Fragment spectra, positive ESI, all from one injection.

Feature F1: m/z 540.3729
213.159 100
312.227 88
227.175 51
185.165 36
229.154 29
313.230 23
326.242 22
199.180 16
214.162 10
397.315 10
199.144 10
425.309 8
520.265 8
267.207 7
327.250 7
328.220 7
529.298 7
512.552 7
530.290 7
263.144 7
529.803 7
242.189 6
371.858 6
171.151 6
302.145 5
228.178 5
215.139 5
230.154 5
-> C27H50N5O6+; most likely C27H49N5O6 as [M+H]+. No structure assigned. Retention 5.3 min.
Annotated peaks: 185.165 C10H21N2O+; 199.144 C10H19N2O2+; 199.180 C11H23N2O+; 213.159 C11H21N2O2+; 215.139 C10H19N2O3+; 227.175 C12H23N2O2+; 229.154 C11H21N2O3+; 230.154 C15H20NO+; 242.189 C17H24N+; 263.144 C19H19O+; 267.207 C15H27N2O2+; 302.145 C11H20N5O5+; 312.227 C16H30N3O3+; 326.242 C17H32N3O3+; 328.220 C11H30N5O6+; 397.315 C21H41N4O3+; 425.309 C22H41N4O4+

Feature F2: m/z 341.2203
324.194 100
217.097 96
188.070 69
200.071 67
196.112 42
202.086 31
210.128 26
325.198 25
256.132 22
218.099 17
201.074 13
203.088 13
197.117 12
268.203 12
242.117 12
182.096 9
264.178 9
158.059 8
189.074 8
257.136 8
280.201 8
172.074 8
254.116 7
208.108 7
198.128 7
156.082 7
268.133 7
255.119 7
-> C21H29N2O2+; most likely C21H28N2O2 as [M+H]+. No structure assigned. Retention 9.3 min.
Possible structures for C21H28N2O2 [M+H]+ (probability): CC(C)=CCCC(C)=CCc1cccc2[nH]cc(CC(N)C(=O)O)c12 (21%); 3-geranyl-2,3-dihydro-2,N(alpha)-cyclo-tryptophan, CC(C)=CCCC(C)=CCC12CC(C(=O)O)NC1Nc1ccccc12 (5%); CC(C)=CCCC(C)=CCc1cccc2c(CC(N)C(=O)O)c[nH]c12 (4%); CC(C)=CCCC(C)=CCn1cc(CC(N)C(=O)O)c2ccccc21 (4%); CC(C)=CCc1ccc(CC=C(C)C)c2c(CC(N)C(=O)O)c[nH]c12 (3%); other (63%)
Annotated peaks: 156.082 C11H10N+; 158.059 C10H8NO+; 172.074 C11H10NO+; 182.096 C13H12N+; 188.070 C11H10NO2+; 196.112 C14H14N+; 198.128 C14H16N+; 200.071 C12H10NO2+; 202.086 C12H12NO2+; 210.128 C15H16N+; 217.097 C12H13N2O2+; 242.117 C15H16NO2+; 254.116 C16H16NO2+; 256.132 C16H18NO2+; 268.133 C17H18NO2+; 324.194 C21H26NO2+

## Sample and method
Organism: Sorangium cellulosum
MS platform: maXis 4G
Preparation in this study: Culture extracts (pools of three biological replicates) and medium blank extracts; LC-MS on maXis 4G qTOF, auto-MS2 versus SPL-MS2 acquisition.
Method: SPL-MS2
Strain: So ce38
Medium: H medium
Extract: culture extract
Dataset: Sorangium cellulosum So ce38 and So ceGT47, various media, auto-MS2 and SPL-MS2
Tags: myxobacteria, Sorangium cellulosum, SPL-MS2
